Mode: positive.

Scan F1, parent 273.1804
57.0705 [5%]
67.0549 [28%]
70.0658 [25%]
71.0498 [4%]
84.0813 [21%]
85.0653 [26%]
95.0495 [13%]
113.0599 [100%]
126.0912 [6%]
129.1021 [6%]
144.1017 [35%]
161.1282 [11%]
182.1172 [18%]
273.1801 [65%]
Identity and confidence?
Likely formula C13H24N2O4 ([M+H]+, ion C13H25N2O4+). Class: Carboxylic acids and derivatives. Confidence 0.80. tR 36 s.
Possible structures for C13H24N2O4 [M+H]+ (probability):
  CC(=CC(=O)NCCCC(C(=O)O)N(C)C)CCO (in silico), p=0.19
  something else, p=0.81
Peak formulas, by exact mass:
  57.0705: C4H9+
  67.0549: C5H7+
  70.0658: C4H8N+
  84.0813: C5H10N+
  85.0653: C5H9O+
  95.0495: C6H7O+
  113.0599: C6H9O2+
  126.0912: C7H12NO+
  129.1021: C6H13N2O+
  144.1017: C7H14NO2+
  161.1282: C7H17N2O2+
  182.1172: C10H16NO2+ (C3H9NO2 lost)
  273.1801: precursor

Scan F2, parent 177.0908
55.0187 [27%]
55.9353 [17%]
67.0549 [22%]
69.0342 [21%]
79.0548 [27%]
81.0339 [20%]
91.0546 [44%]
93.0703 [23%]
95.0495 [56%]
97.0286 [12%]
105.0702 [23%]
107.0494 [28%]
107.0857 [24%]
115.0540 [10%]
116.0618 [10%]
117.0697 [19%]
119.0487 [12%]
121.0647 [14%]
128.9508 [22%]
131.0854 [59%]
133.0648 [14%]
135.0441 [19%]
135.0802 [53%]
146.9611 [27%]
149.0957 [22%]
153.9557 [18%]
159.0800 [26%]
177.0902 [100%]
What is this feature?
Composition C11H13O2+; not identified further. Confidence 1.00. tR 37 s.
Peak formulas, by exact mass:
  55.0187: C3H3O+
  67.0549: C5H7+
  69.0342: C4H5O+
  79.0548: C6H7+ (C5H6O2 lost)
  81.0339: C5H5O+ (C6H8O lost)
  91.0546: C7H7+ (C4H6O2 lost)
  93.0703: C7H9+ (C4H4O2 lost)
  95.0495: C6H7O+ (C5H6O lost)
  97.0286: C5H5O2+ (C6H8 lost)
  105.0702: C8H9+ (C3H4O2 lost)
  107.0494: C7H7O+ (C4H6O lost)
  107.0857: C8H11+ (C3H2O2 lost)
  115.0540: C9H7+ (C2H6O2 lost)
  116.0618: C9H8+•
  117.0697: C9H9+ (C2H4O2 lost)
  119.0487: C8H7O+ (C3H6O lost)
  121.0647: C8H9O+ (C3H4O lost)
  131.0854: C10H11+ (CH2O2 lost)
  133.0648: C9H9O+ (C2H4O lost)
  135.0441: C8H7O2+ (C3H6 lost)
  135.0802: C9H11O+ (C2H2O lost)
  149.0957: C10H13O+ (CO lost)
  159.0800: C11H11O+ (H2O lost)
  177.0902: precursor

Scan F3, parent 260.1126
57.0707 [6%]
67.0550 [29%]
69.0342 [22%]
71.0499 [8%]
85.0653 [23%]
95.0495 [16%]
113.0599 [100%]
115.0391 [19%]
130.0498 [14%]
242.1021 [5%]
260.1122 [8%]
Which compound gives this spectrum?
Likely formula C11H17NO6 ([M+H]+, ion C11H18NO6+). Confidence 0.75. tR 38 s.
Peak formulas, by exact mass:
  57.0707: C4H9+
  67.0550: C5H7+
  69.0342: C4H5O+
  71.0499: C4H7O+
  85.0653: C5H9O+
  95.0495: C6H7O+
  113.0599: C6H9O2+
  115.0391: C5H7O3+
  130.0498: C5H8NO3+
  242.1021: C11H16NO5+ (H2O lost)
  260.1122: precursor

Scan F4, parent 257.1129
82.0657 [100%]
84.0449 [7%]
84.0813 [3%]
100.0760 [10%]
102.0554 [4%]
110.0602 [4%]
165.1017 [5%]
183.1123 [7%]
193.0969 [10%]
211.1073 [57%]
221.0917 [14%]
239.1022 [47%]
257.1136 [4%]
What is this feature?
Likely formula C11H16N2O5 ([M+H]+, ion C11H17N2O5+). Class: Carboxylic acids and derivatives. Confidence 0.84. tR 38 s.
Peak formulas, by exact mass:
  82.0657: C5H8N+
  84.0449: C4H6NO+
  100.0760: C5H10NO+
  165.1017: C9H13N2O+ (C2H4O4 lost)
  183.1123: C9H15N2O2+ (C2H2O3 lost)
  193.0969: C10H13N2O2+ (CH2O2 + H2O lost)
  211.1073: C10H15N2O3+ (CH2O2 lost)
  221.0917: C11H13N2O3+ (2 H2O lost)
  239.1022: C11H15N2O4+ (H2O lost)
  257.1136: precursor

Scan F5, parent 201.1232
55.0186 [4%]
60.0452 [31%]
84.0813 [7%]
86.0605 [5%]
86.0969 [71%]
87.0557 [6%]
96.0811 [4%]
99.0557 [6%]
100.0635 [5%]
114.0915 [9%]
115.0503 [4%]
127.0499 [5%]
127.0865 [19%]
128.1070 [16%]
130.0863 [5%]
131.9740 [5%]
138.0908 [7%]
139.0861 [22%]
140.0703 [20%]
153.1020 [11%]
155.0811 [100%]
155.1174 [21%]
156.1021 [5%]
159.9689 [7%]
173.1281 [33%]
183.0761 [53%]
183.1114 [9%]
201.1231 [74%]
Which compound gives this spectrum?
Composition C9H17N2O3+; not identified further. Confidence 0.99. tR 39 s.
Peak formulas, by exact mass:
  60.0452: C2H6NO+
  84.0813: C5H10N+
  86.0605: C4H8NO+
  86.0969: C5H12N+
  87.0557: C3H7N2O+
  96.0811: C6H10N+
  99.0557: C4H7N2O+
  114.0915: C6H12NO+ (C3H5NO2 lost)
  115.0503: C4H7N2O2+ (C5H10O lost)
  127.0499: C5H7N2O2+ (C4H10O lost)
  127.0865: C6H11N2O+ (C3H6O2 lost)
  128.1070: C7H14NO+ (C2H3NO2 lost)
  130.0863: C6H12NO2+ (C3H5NO lost)
  138.0908: C8H12NO+ (CH5NO2 lost)
  139.0861: C7H11N2O+ (C2H6O2 lost)
  140.0703: C7H10NO2+ (C2H7NO lost)
  153.1020: C8H13N2O+ (CH4O2 lost)
  155.0811: C7H11N2O2+ (C2H6O lost)
  155.1174: C8H15N2O+ (CH2O2 lost)
  156.1021: C8H14NO2+ (CH3NO lost)
  173.1281: C8H17N2O2+ (CO lost)
  201.1231: precursor

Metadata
Sample origin: Solanum tuberosum
MS platform: Orbitrap
Extract: methanol with 1% acetic acid
Material: tuber skin (periderm)
Accession: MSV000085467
